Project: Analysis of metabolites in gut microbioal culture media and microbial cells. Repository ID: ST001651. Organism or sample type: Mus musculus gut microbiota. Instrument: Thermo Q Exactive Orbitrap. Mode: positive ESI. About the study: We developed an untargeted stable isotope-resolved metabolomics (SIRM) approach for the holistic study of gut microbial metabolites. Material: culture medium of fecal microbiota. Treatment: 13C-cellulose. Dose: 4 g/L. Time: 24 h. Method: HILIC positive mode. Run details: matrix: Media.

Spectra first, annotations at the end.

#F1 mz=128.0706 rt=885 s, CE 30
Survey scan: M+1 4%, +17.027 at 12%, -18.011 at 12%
picco 55.0551 int. 0.167 C4H7+ loss of C2H3NO2
picco 58.0659 int. 0.049 C3H8N+ loss of C3H2O2
picco 69.0707 int. 0.072 C5H9+ loss of CHNO2
picco 70.0659 int. 0.069 C4H8N+ loss of C2H2O2
picco 72.0814 int. 0.054 C4H10N+ loss of C2O2
picco 81.0705 int. 0.100
picco 82.0657 int. 1.000 C5H8N+ loss of CH2O2
picco 83.0690 int. 0.058
picco 83.0861 int. 0.122
picco 84.0449 int. 0.526 C4H6NO+ loss of C2H4O
picco 84.0813 int. 0.961 C5H10N+ loss of CO2
picco 85.0765 int. 0.356
picco 86.0969 int. 0.053
picco 100.0760 int. 0.519 C5H10NO+ loss of CO
picco 109.0650 int. 0.127
picco 109.0763 int. 0.085
picco 110.0603 int. 0.209 C6H8NO+ loss of H2O
picco 110.0715 int. 0.207
picco 111.0918 int. 0.049
picco 112.1122 int. 0.096
picco 126.1025 int. 0.050
picco 128.0706 int. 0.764 C6H10NO2+ (precursor)
#F2 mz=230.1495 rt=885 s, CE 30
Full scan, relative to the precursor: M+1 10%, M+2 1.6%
picco 72.0815 int. 0.170 C4H10N+
picco 84.0812 int. 0.024
picco 112.0757 int. 0.017
picco 129.0659 int. 0.015
picco 129.1022 int. 0.076 C6H13N2O+
picco 139.0498 int. 0.011
picco 139.0864 int. 0.080 C7H11N2O+ loss of C3H9NO2
picco 141.0657 int. 0.056 C6H9N2O2+ loss of C4H11NO
picco 152.1069 int. 0.019
picco 157.0605 int. 0.013
picco 167.1177 int. 0.056 C9H15N2O+ loss of CH5NO2
picco 169.0969 int. 0.255 C8H13N2O2+ loss of C2H7NO
picco 170.1002 int. 0.027
picco 185.1282 int. 0.025
picco 186.1235 int. 0.100 C8H16N3O2+ loss of C2H4O
picco 195.1126 int. 0.189 C10H15N2O2+ loss of H2O + NH3
picco 196.1161 int. 0.023
picco 212.1391 int. 0.049 C10H18N3O2+ loss of H2O
picco 213.1230 int. 1.000 C10H17N2O3+ loss of NH3
picco 214.1265 int. 0.118
picco 230.1495 int. 0.739 C10H20N3O3+ (precursor)
#F3 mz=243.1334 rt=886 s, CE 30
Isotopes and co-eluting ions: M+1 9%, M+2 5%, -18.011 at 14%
picco 59.0612 int. 0.051 C2H7N2+
picco 70.0658 int. 0.041 C4H8N+
picco 72.0815 int. 0.077 C4H10N+
picco 84.0813 int. 0.041 C5H10N+
picco 86.0969 int. 0.072 C5H12N+
picco 123.0918 int. 0.017 C7H11N2+
picco 125.1073 int. 0.018 C7H13N2+
picco 128.0817 int. 0.036
picco 129.1021 int. 0.026 C6H13N2O+
picco 152.0939 int. 0.023 C8H12N2O+•
picco 153.1021 int. 0.163 C8H13N2O+ loss of C3H6O3
picco 171.1124 int. 0.031 C8H15N2O2+ loss of C3H4O2
picco 181.0972 int. 0.036 C9H13N2O2+ loss of C2H6O2
picco 183.1127 int. 0.032 C9H15N2O2+ loss of C2H4O2
picco 197.1281 int. 0.027 C10H17N2O2+ loss of CH2O2
picco 198.1126 int. 0.031 C10H16NO3+ loss of CH3NO
picco 209.0917 int. 0.028 C10H13N2O3+ loss of CH6O
picco 225.1227 int. 0.023 C11H17N2O3+ loss of H2O
picco 226.1068 int. 0.043 C11H16NO4+ loss of NH3
picco 226.1181 int. 0.021
picco 226.1286 int. 0.015
picco 243.1335 int. 1.000 C11H19N2O4+ (precursor)
#F4 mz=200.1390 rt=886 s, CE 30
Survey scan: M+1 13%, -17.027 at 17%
picco 69.0706 int. 0.038
picco 70.0658 int. 0.039
picco 72.0815 int. 0.051 C4H10N+
picco 74.0971 int. 0.050 C4H12N+
picco 84.0813 int. 0.135 C5H10N+
picco 85.0765 int. 0.032
picco 99.0556 int. 0.114 C4H7N2O+
picco 101.1075 int. 0.034
picco 123.0804 int. 0.123 C8H11O+ loss of CH7N3O
picco 127.0503 int. 0.098 C5H7N2O2+ loss of C4H11N
picco 128.1432 int. 0.039
picco 129.1021 int. 0.108 C6H13N2O+ loss of C3H5NO
picco 139.0865 int. 0.091 C7H11N2O+ loss of C2H7NO
picco 153.1021 int. 0.062 C8H13N2O+ loss of CH5NO
picco 155.1178 int. 0.121 C8H15N2O+ loss of CH3NO
picco 181.0969 int. 0.142
picco 182.1000 int. 0.034
picco 183.1126 int. 1.000 C9H15N2O2+ loss of NH3
picco 184.1157 int. 0.108
picco 198.1488 int. 0.035
picco 198.1849 int. 0.171
picco 200.1390 int. 0.611 C9H18N3O2+ (precursor)
#F5 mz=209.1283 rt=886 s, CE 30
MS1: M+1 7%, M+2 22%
picco 70.0658 int. 0.275 C4H8N+
picco 72.0815 int. 0.275 C4H10N+
picco 80.0501 int. 0.252 C5H6N+
picco 84.0813 int. 1.000 C5H10N+
picco 85.0846 int. 0.029
picco 86.0604 int. 0.066 C4H8NO+
picco 86.0968 int. 0.048 C5H12N+
picco 89.1078 int. 0.064 C4H13N2+
picco 96.0811 int. 0.024
picco 120.0809 int. 0.098 C8H10N+ loss of C3H7NO2
picco 130.0862 int. 0.760 C6H12NO2+ loss of C5H5N
picco 131.0896 int. 0.022
picco 139.1228 int. 0.383 C8H15N2+ loss of C3H2O2
picco 141.0001 int. 0.042
picco 151.0863 int. 0.028
picco 161.9676 int. 0.238
picco 162.0762 int. 0.018
picco 164.1068 int. 0.025
picco 181.0968 int. 0.090 C9H13N2O2+ loss of C2H4
picco 182.1171 int. 0.021
picco 191.1541 int. 0.028
picco 209.1282 int. 0.332 C11H17N2O2+ (precursor)
#F6 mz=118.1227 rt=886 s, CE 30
picco 55.0551 int. 0.109 C4H7+ loss of C2H9NO
picco 56.0503 int. 0.044 C3H6N+ loss of C3H10O
picco 59.0500 int. 0.016
picco 70.0658 int. 0.046 C4H8N+ loss of C2H8O
picco 72.0814 int. 1.000 C4H10N+ loss of C2H6O
picco 73.0848 int. 0.051
picco 83.0497 int. 0.025
picco 100.0760 int. 0.091
picco 100.1124 int. 0.033
picco 101.0600 int. 0.142
picco 116.0707 int. 0.019
picco 118.1227 int. 0.097 C6H16NO+ (precursor)
#F7 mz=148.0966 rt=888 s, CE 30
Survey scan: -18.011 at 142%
picco 72.0815 int. 0.437 C4H10N+ loss of C2H4O3
picco 73.0848 int. 0.040
picco 74.0244 int. 0.114 C2H4NO2+ loss of C4H10O
picco 84.0813 int. 0.629 C5H10N+ loss of CH2O2 + H2O
picco 85.0847 int. 0.043
picco 88.0398 int. 0.050 C3H6NO2+ loss of C3H8O
picco 100.0219 int. 0.111
picco 101.0171 int. 0.108
picco 102.0375 int. 0.058
picco 102.0917 int. 0.077 C5H12NO+ loss of CH2O2
picco 105.0008 int. 0.048
picco 112.1123 int. 0.061
picco 121.0285 int. 0.050
picco 129.1022 int. 0.118
picco 129.1385 int. 0.054
picco 130.0862 int. 0.539 C6H12NO2+ loss of H2O
picco 130.1068 int. 0.056
picco 131.0895 int. 0.054
picco 131.1453 int. 0.040
picco 146.0273 int. 0.050
picco 146.1650 int. 0.071
picco 148.0966 int. 1.000 C6H14NO3+ (precursor)
#F8 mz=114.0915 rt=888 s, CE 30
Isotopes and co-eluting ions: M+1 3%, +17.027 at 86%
picco 55.0551 int. 0.101 C4H7+ loss of C2H5NO
picco 56.0503 int. 0.023
picco 57.0343 int. 0.024
picco 58.0660 int. 0.071 C3H8N+ loss of C3H4O
picco 68.0502 int. 0.107 C4H6N+ loss of C2H6O
picco 69.0706 int. 0.079 C5H9+ loss of CH3NO
picco 70.0658 int. 0.786 C4H8N+ loss of C2H4O
picco 71.0692 int. 0.030
picco 72.0451 int. 0.028
picco 72.0815 int. 1.000 C4H10N+ loss of C2H2O
picco 74.0970 int. 0.047
picco 79.0549 int. 0.050 C6H7+ loss of H2O + NH3
picco 86.0605 int. 0.041 C4H8NO+ loss of C2H4
picco 95.0608 int. 0.043
picco 96.0812 int. 0.392 C6H10N+ loss of H2O
picco 97.0651 int. 0.096 C6H9O+ loss of NH3
picco 97.0764 int. 0.037
picco 97.0845 int. 0.025
picco 98.0968 int. 0.088
picco 112.0759 int. 0.066
picco 112.0953 int. 0.026
picco 114.0915 int. 0.954 C6H12NO+ (precursor)
#F9 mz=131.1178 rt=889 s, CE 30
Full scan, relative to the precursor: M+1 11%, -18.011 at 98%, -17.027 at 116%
picco 69.0706 int. 0.039 C5H9+ loss of CH6N2O
picco 70.0658 int. 0.047
picco 72.0451 int. 0.030 C3H6NO+ loss of C3H9N
picco 72.0815 int. 0.096 C4H10N+ loss of C2H5NO
picco 74.0243 int. 0.016
picco 84.0449 int. 0.165
picco 84.0813 int. 0.072 C5H10N+ loss of CH5NO
picco 85.0483 int. 0.010
picco 86.0064 int. 0.021
picco 86.0969 int. 1.000 C5H12N+ loss of CH3NO
picco 88.0762 int. 0.027
picco 112.0759 int. 0.013
picco 114.0915 int. 0.195 C6H12NO+ loss of NH3
picco 115.0948 int. 0.019
picco 116.0707 int. 0.028
picco 116.0982 int. 0.012
picco 131.1178 int. 0.044 C6H15N2O+ (precursor)
#F10 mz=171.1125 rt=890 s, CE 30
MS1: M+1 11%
picco 72.0815 int. 0.060 C4H10N+ loss of C4H5NO2
picco 81.0704 int. 0.059 C6H9+ loss of C2H6N2O2
picco 84.0813 int. 0.075 C5H10N+ loss of C3H5NO2
picco 89.0714 int. 0.056 C3H9N2O+ loss of C5H6O
picco 99.0920 int. 0.038 C5H11N2+ loss of C3H4O2
picco 100.1124 int. 0.035 C6H14N+ loss of C2HNO2
picco 109.0650 int. 0.202 C7H9O+ loss of CH6N2O
picco 109.0763 int. 0.036 C6H9N2+ loss of C2H6O2
picco 110.0684 int. 0.039
picco 111.0443 int. 0.057 C6H7O2+ loss of C2H8N2
picco 111.0807 int. 0.070 C7H11O+ loss of CH4N2O
picco 123.0805 int. 0.074
picco 125.0962 int. 0.064
picco 125.1074 int. 0.134 C7H13N2+ loss of CH2O2
picco 126.0914 int. 0.058 C7H12NO+ loss of CH3NO
picco 152.0706 int. 0.068
picco 153.0908 int. 0.030
picco 153.1021 int. 0.032 C8H13N2O+ loss of H2O
picco 154.0862 int. 0.052 C8H12NO2+ loss of NH3
picco 155.0813 int. 0.108 C7H11N2O2+ loss of CH4
picco 169.0969 int. 0.094
picco 171.1126 int. 1.000 C8H15N2O2+ (precursor)
#F11 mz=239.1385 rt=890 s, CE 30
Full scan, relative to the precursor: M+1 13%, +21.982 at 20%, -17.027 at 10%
picco 56.0503 int. 0.142 C3H6N+
picco 70.0659 int. 0.163 C4H8N+
picco 72.0815 int. 0.213 C4H10N+
picco 74.0607 int. 0.073 C3H8NO+
picco 84.0449 int. 0.044 C4H6NO+
picco 84.0813 int. 0.579 C5H10N+
picco 89.0602 int. 0.044
picco 109.0762 int. 0.063 C6H9N2+
picco 110.0603 int. 0.193 C6H8NO+
picco 116.0708 int. 0.134 C5H10NO2+
picco 129.1022 int. 0.181 C6H13N2O+
picco 130.0862 int. 0.296 C6H12NO2+
picco 151.9833 int. 0.046
picco 171.1125 int. 0.042 C8H15N2O2+ loss of C4H4O
picco 176.1068 int. 0.088 C11H14NO+ loss of CH5NO2
picco 193.1333 int. 1.000 C11H17N2O+ loss of CH2O2
picco 194.1175 int. 0.046 C11H16NO2+ loss of CH3NO
picco 194.1367 int. 0.134
picco 212.1279 int. 0.131 C11H18NO3+ loss of HCN
picco 221.1280 int. 0.169 C12H17N2O2+ loss of H2O
picco 222.1234 int. 0.059
picco 239.1386 int. 0.748 C12H19N2O3+ (precursor)
#F12 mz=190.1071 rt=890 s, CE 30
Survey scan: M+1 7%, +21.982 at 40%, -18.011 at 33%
picco 60.0816 int. 0.406 C3H10N+
picco 61.0849 int. 0.015
picco 72.0815 int. 0.027
picco 84.0813 int. 0.584 C5H10N+
picco 85.0846 int. 0.033
picco 98.0604 int. 0.026
picco 116.0707 int. 0.166 C5H10NO2+ loss of C3H6O2
picco 117.0741 int. 0.014
picco 130.0862 int. 1.000 C6H12NO2+ loss of C2H4O2
picco 131.0896 int. 0.078
picco 144.1382 int. 0.020
picco 146.0268 int. 0.026
picco 146.1174 int. 0.010
picco 190.1071 int. 0.054 C8H16NO4+ (precursor)
#F13 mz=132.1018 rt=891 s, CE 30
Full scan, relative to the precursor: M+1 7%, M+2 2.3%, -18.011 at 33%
picco 69.0706 int. 0.031
picco 70.0658 int. 0.372 C4H8N+ loss of C2H6O2
picco 72.0451 int. 0.017
picco 72.0815 int. 0.125 C4H10N+ loss of C2H4O2
picco 74.0244 int. 0.014
picco 84.0449 int. 0.083 C4H6NO+ loss of C2H8O
picco 84.0813 int. 0.028
picco 86.0063 int. 0.020
picco 86.0969 int. 1.000 C5H12N+ loss of CH2O2
picco 87.1003 int. 0.061
picco 88.0220 int. 0.012
picco 88.0761 int. 0.038
picco 114.0915 int. 0.133 C6H12NO+ loss of H2O
picco 115.0867 int. 0.034
picco 115.0949 int. 0.015
picco 116.0707 int. 0.275 C5H10NO2+ loss of CH4
picco 116.0982 int. 0.065
picco 130.0498 int. 0.019
picco 130.0861 int. 0.020
picco 132.1018 int. 0.055 C6H14NO2+ (precursor)
#F14 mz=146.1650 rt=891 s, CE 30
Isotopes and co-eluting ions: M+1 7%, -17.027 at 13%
picco 58.0660 int. 0.074 C3H8N+ loss of C4H12N2
picco 72.0815 int. 1.000 C4H10N+ loss of C3H10N2
picco 73.0848 int. 0.048
picco 75.0923 int. 0.093 C3H11N2+ loss of C4H9N
picco 84.0813 int. 0.123
picco 86.0605 int. 0.018
picco 100.0219 int. 0.073
picco 100.0759 int. 0.016
picco 100.1124 int. 0.158
picco 101.0171 int. 0.017
picco 101.1156 int. 0.017
picco 105.0008 int. 0.013
picco 112.1122 int. 0.230
picco 113.1156 int. 0.024
picco 128.0707 int. 0.011
picco 129.1024 int. 0.033
picco 129.1385 int. 0.221 C7H17N2+ loss of NH3
picco 130.0862 int. 0.099
picco 130.1419 int. 0.022
picco 144.0806 int. 0.127
picco 144.1382 int. 0.017
picco 146.1650 int. 0.287 C7H20N3+ (precursor)
#F15 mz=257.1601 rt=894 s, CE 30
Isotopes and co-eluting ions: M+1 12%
picco 72.0814 int. 0.043 C4H10N+
picco 83.0608 int. 0.019
picco 84.0448 int. 0.040 C4H6NO+
picco 84.0813 int. 0.151 C5H10N+
picco 112.0759 int. 0.021
picco 129.1022 int. 1.000 C6H13N2O+
picco 130.1055 int. 0.062
picco 139.0865 int. 0.028
picco 167.0449 int. 0.012
picco 173.1558 int. 0.015
picco 185.0378 int. 0.017
picco 195.1125 int. 0.079 C10H15N2O2+ loss of CH6N2O
picco 196.1156 int. 0.015
picco 212.0945 int. 0.025
picco 222.1233 int. 0.205 C11H16N3O2+ loss of H2O + NH3
picco 223.1073 int. 0.316
picco 223.1434 int. 0.032
picco 224.1108 int. 0.046
picco 239.1497 int. 0.164 C11H19N4O2+ loss of H2O
picco 240.1337 int. 0.387 C11H18N3O3+ loss of NH3
picco 241.1374 int. 0.051
picco 257.1603 int. 0.272 C11H21N4O3+ (precursor)
#F16 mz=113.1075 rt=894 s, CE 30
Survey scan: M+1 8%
picco 55.0551 int. 0.069 C4H7+ loss of C2H6N2
picco 56.0503 int. 0.060 C3H6N+ loss of C3H7N
picco 58.0660 int. 0.137 C3H8N+ loss of C3H5N
picco 68.0502 int. 0.286 C4H6N+ loss of C2H7N
picco 69.0706 int. 0.106 C5H9+ loss of CH4N2
picco 70.0658 int. 1.000 C4H8N+ loss of C2H5N
picco 71.0691 int. 0.044
picco 72.0450 int. 0.037
picco 72.0815 int. 0.515 C4H10N+ loss of C2H3N
picco 79.0548 int. 0.061
picco 84.0813 int. 0.068 C5H10N+ loss of CH3N
picco 86.0605 int. 0.074
picco 94.0656 int. 0.040
picco 95.0495 int. 0.041
picco 95.0608 int. 0.219
picco 96.0811 int. 0.759 C6H10N+ loss of NH3
picco 97.0651 int. 0.131
picco 97.0764 int. 0.100 C5H9N2+ loss of CH4
picco 111.0555 int. 0.052
picco 111.0807 int. 0.172
picco 111.0918 int. 0.564
picco 113.1075 int. 0.854 C6H13N2+ (precursor)
#F17 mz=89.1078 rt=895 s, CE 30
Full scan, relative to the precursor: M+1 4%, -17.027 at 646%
picco 55.0551 int. 0.051
picco 70.0658 int. 0.018
picco 72.0814 int. 1.000 C4H10N+ loss of NH3
picco 73.0654 int. 0.036
picco 73.0848 int. 0.055
#F18 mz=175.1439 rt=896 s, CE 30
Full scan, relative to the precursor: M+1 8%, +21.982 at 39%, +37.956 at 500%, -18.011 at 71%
picco 60.0563 int. 0.031
picco 70.0658 int. 0.116 C4H8N+
picco 72.0815 int. 1.000 C4H10N+
picco 73.0848 int. 0.034
picco 84.0813 int. 0.346 C5H10N+ loss of C3H9NO2
picco 86.0969 int. 0.110 C5H12N+ loss of C3H7NO2
picco 87.0099 int. 0.035
picco 100.1124 int. 0.250 C6H14N+ loss of C2H5NO2
picco 102.0552 int. 0.035
picco 116.0707 int. 0.204 C5H10NO2+ loss of C3H9N
picco 128.1073 int. 0.097 C7H14NO+ loss of CH5NO
picco 130.0650 int. 0.041
picco 130.0861 int. 0.210 C6H12NO2+ loss of C2H7N
picco 130.1591 int. 0.081
picco 133.0145 int. 0.033
picco 146.0598 int. 0.188
picco 149.0231 int. 0.092
picco 157.0780 int. 0.035
picco 158.0815 int. 0.210
picco 158.1174 int. 0.265 C8H16NO2+ loss of NH3
picco 173.2011 int. 0.032
picco 175.1437 int. 0.228 C8H19N2O2+ (precursor)
#F19 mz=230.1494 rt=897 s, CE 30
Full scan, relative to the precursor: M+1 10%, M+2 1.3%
picco 72.0815 int. 0.026
picco 84.0813 int. 0.033
picco 112.0758 int. 0.013
picco 129.0659 int. 0.013
picco 129.1022 int. 0.085 C6H13N2O+
picco 139.0865 int. 0.092 C7H11N2O+ loss of C3H9NO2
picco 141.0004 int. 0.013
picco 141.0657 int. 0.070 C6H9N2O2+ loss of C4H11NO
picco 152.1068 int. 0.020
picco 157.0969 int. 0.015
picco 167.1177 int. 0.057 C9H15N2O+ loss of CH5NO2
picco 169.0969 int. 0.268 C8H13N2O2+ loss of C2H7NO
picco 170.1003 int. 0.027
picco 185.1284 int. 0.024
picco 186.1236 int. 0.093 C8H16N3O2+ loss of C2H4O
picco 195.1126 int. 0.167 C10H15N2O2+ loss of H2O + NH3
picco 196.1161 int. 0.017
picco 212.1390 int. 0.041 C10H18N3O2+ loss of H2O
picco 213.1230 int. 1.000 C10H17N2O3+ loss of NH3
picco 214.1266 int. 0.116
picco 228.1704 int. 0.018
picco 230.1495 int. 0.704 C10H20N3O3+ (precursor)
#F20 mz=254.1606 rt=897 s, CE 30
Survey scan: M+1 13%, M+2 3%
picco 70.0658 int. 0.026 C4H8N+
picco 72.0815 int. 0.039 C4H10N+
picco 84.0813 int. 0.104 C5H10N+
picco 100.0761 int. 0.024 C5H10NO+
picco 123.0805 int. 0.022 C8H11O+
picco 130.0863 int. 0.062 C6H12NO2+
picco 141.0003 int. 0.028
picco 158.0271 int. 0.040
picco 167.1175 int. 0.028 C9H15N2O+ loss of C2H5N3O
picco 171.1488 int. 0.026 C9H19N2O+ loss of C2HN3O
picco 193.0970 int. 0.028 C10H13N2O2+ loss of CH7N3
picco 194.1286 int. 0.426 C10H16N3O+ loss of CH4N2O
picco 195.1126 int. 0.396 C10H15N2O2+ loss of CH5N3
picco 195.1313 int. 0.052
picco 196.1163 int. 0.038
picco 212.1391 int. 0.026 C10H18N3O2+ loss of CH2N2
picco 220.1077 int. 0.022
picco 237.1345 int. 0.073 C11H17N4O2+ loss of NH3
picco 238.1181 int. 0.022
picco 252.1316 int. 0.029
picco 252.1447 int. 0.027
picco 254.1607 int. 1.000 C11H20N5O2+ (precursor)
#F21 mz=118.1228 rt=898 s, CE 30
picco 55.0551 int. 0.100 C4H7+ loss of C2H9NO
picco 56.0503 int. 0.038
picco 58.0659 int. 0.017
picco 59.0500 int. 0.011
picco 70.0658 int. 0.279 C4H8N+ loss of C2H8O
picco 71.0692 int. 0.025
picco 72.0815 int. 1.000 C4H10N+ loss of C2H6O
picco 73.0848 int. 0.048
picco 83.0497 int. 0.020
picco 100.0760 int. 0.055
picco 100.1124 int. 0.056 C6H14N+ loss of H2O
picco 101.0600 int. 0.112
picco 116.0707 int. 0.115
picco 118.1227 int. 0.123 C6H16NO+ (precursor)
#F22 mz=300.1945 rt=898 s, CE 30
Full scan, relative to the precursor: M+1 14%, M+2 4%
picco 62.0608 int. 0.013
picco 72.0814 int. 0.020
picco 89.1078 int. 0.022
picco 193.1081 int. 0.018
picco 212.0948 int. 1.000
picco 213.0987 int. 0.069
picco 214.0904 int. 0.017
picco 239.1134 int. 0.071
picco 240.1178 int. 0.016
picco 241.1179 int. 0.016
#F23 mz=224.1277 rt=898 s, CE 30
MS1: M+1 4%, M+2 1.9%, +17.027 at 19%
picco 57.0707 int. 0.014
picco 58.0660 int. 0.116 C3H8N+
picco 60.0816 int. 0.074 C3H10N+
picco 70.0659 int. 0.050 C4H8N+
picco 72.0815 int. 0.123 C4H10N+
picco 79.0547 int. 0.035 C6H7+
picco 84.0450 int. 0.025 C4H6NO+
picco 84.0813 int. 0.177 C5H10N+
picco 86.0969 int. 0.029 C5H12N+
picco 90.0376 int. 0.032
picco 93.0703 int. 0.121 C7H9+
picco 119.0491 int. 0.035 C8H7O+
picco 121.0648 int. 0.149 C8H9O+
picco 123.0806 int. 0.016
picco 130.0862 int. 0.038 C6H12NO2+ loss of C6H6O
picco 139.0864 int. 0.035
picco 165.0545 int. 0.455 C9H9O3+ loss of C3H9N
picco 166.0579 int. 0.043
picco 179.1178 int. 0.024
picco 208.1440 int. 0.017
picco 222.1233 int. 0.032
picco 224.1278 int. 1.000 C12H18NO3+ (precursor)
#F24 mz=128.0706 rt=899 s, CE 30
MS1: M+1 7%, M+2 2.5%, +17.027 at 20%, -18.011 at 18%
picco 55.0551 int. 0.128 C4H7+ loss of C2H3NO2
picco 58.0660 int. 0.101 C3H8N+ loss of C3H2O2
picco 69.0706 int. 0.089 C5H9+ loss of CHNO2
picco 70.0659 int. 0.074 C4H8N+ loss of C2H2O2
picco 72.0814 int. 0.068 C4H10N+ loss of C2O2
picco 81.0704 int. 0.118
picco 82.0657 int. 1.000 C5H8N+ loss of CH2O2
picco 83.0690 int. 0.057
picco 83.0860 int. 0.141
picco 84.0449 int. 0.413 C4H6NO+ loss of C2H4O
picco 84.0813 int. 0.841 C5H10N+ loss of CO2
picco 85.0765 int. 0.134
picco 86.0605 int. 0.070 C4H8NO+ loss of C2H2O
picco 100.0760 int. 0.438 C5H10NO+ loss of CO
picco 109.0650 int. 0.142
picco 109.0762 int. 0.099
picco 110.0602 int. 0.157 C6H8NO+ loss of H2O
picco 111.0806 int. 0.059
picco 112.0757 int. 0.066
picco 112.1122 int. 0.617
picco 126.1027 int. 0.075
picco 128.0706 int. 0.565 C6H10NO2+ (precursor)
#F25 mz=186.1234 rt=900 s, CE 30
picco 70.0658 int. 0.124 C4H8N+
picco 72.0815 int. 0.389 C4H10N+
picco 84.0813 int. 0.136 C5H10N+
picco 85.0402 int. 0.084 C3H5N2O+
picco 98.0968 int. 0.114 C6H12N+ loss of C2H4N2O2
picco 99.0920 int. 0.097 C5H11N2+ loss of C3H5NO2
picco 100.1124 int. 0.059 C6H14N+ loss of C2H2N2O2
picco 109.0650 int. 0.119 C7H9O+ loss of CH7N3O
picco 110.0603 int. 0.082 C6H8NO+ loss of C2H8N2O
picco 112.0759 int. 0.060 C6H10NO+ loss of C2H6N2O
picco 112.1124 int. 0.071 C7H14N+ loss of CH2N2O2
picco 113.0347 int. 0.223 C4H5N2O2+ loss of C4H11N
picco 113.1076 int. 0.412 C6H13N2+ loss of C2H3NO2
picco 114.0917 int. 0.056 C6H12NO+ loss of C2H4N2O
picco 115.1232 int. 0.064 C6H15N2+ loss of C2HNO2
picco 123.0805 int. 0.060
picco 129.1386 int. 0.088
picco 140.1433 int. 0.122
picco 141.1020 int. 0.118 C7H13N2O+ loss of CH3NO
picco 141.1384 int. 0.287
picco 169.0969 int. 1.000 C8H13N2O2+ loss of NH3
picco 186.1235 int. 0.662 C8H16N3O2+ (precursor)

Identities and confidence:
F1 (128.0706): The ion is C6H10NO2+.
F2 (230.1495): Likely formula C10H19N3O3 ([M+H]+, ion C10H20N3O3+).
Ranked candidates for C10H19N3O3 [M+H]+: 0.15 CC(O)C1NC(=O)C(CCCCN)NC1=O (in silico) | 0.85 not listed
F3 (243.1334): Tentative composition C11H19N2O4+.
F4 (200.1390): The ion is C9H18N3O2+.
F5 (209.1283): The ion is C11H17N2O2+.
F6 (118.1227): Likely formula C6H15NO ([M+H]+, ion C6H16NO+). Likely class: Organonitrogen compounds.
Ranked candidates for C6H15NO [M+H]+: 0.30 N,N-Diethylethanolamine, CCN(CC)CCO | 0.70 not listed
F7 (148.0966): The ion is C6H14NO3+. Likely class: Carboxylic acids and derivatives.
F8 (114.0915): The ion is C6H12NO+.
F9 (131.1178): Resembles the [M+H]+ spectrum of C3 1 N-Acyl Cadaverine (C=CC(=O)NCCCCCN, m/z 157.1335); the precursor differs by -C2H2. (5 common, 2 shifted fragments) Likely C6H14N2O, observed as [M+H]+. Treat the relationship as a lead only.
F10 (171.1125): Likely formula C8H14N2O2 ([M+H]+, ion C8H15N2O2+).
Ranked candidates for C8H14N2O2 [M+H]+: 0.16 2-methyl-5-propan-2-yl-2,5-dihydropyrazine-3,6-diol, CC1N=C(O)C(C(C)C)N=C1O | 0.03 1,5-diazecane-2,6-dione, O=C1CCCCNC(=O)CCN1 | 0.81 not listed
F11 (239.1385): The ion is C12H19N2O3+. Likely class: Carboxylic acids and derivatives.
F12 (190.1071): The ion is C8H16NO4+.
F13 (132.1018): Likely formula C6H13NO2 ([M+H]+, ion C6H14NO2+). Likely class: Carboxylic acids and derivatives.
Ranked candidates for C6H13NO2 [M+H]+: 0.32 Leucine, CC(C)CC(N)C(=O)O | 0.03 Isoleucine, CCC(C)C(N)C(=O)O | 0.65 not listed
F14 (146.1650): Putatively spermidine (C7H19N3, [M+H]+): NCCCCNCCCN
F15 (257.1601): The ion is C11H21N4O3+. Likely class: Carboxylic acids and derivatives.
Ranked candidates: 0.06 NCCCCC1NC(=O)C(CCC(N)=O)NC1=O as [M+H]+ (in silico) | 0.05 NC(=O)CCC(N)C(=O)NC1CCCCNC1=O as [M+H]+ (in silico) | 0.04 Gln-Lys, NCCCCC(NC(=O)C(N)CCC(N)=O)C(=O)O as [M+H-H2O]+ | 0.85 not listed
F16 (113.1075): The ion is C6H13N2+. May be an in-source fragment.
F17 (89.1078): The ion is C4H13N2+. May be an in-source fragment.
F18 (175.1439): Likely formula C8H18N2O2 ([M+H]+, ion C8H19N2O2+).
F19 (230.1494): The ion is C10H20N3O3+.
F20 (254.1606): The ion is C11H20N5O2+.
F21 (118.1228): Likely formula C6H15NO ([M+H]+, ion C6H16NO+). Likely class: Organonitrogen compounds.
Ranked candidates for C6H15NO [M+H]+: 0.29 N,N-Diethylethanolamine, CCN(CC)CCO | 0.71 not listed
F22 (300.1945): No confident match or formula.
F23 (224.1277): The ion is C12H18NO3+.
F24 (128.0706): The ion is C6H10NO2+.
F25 (186.1234): The ion is C8H16N3O2+.
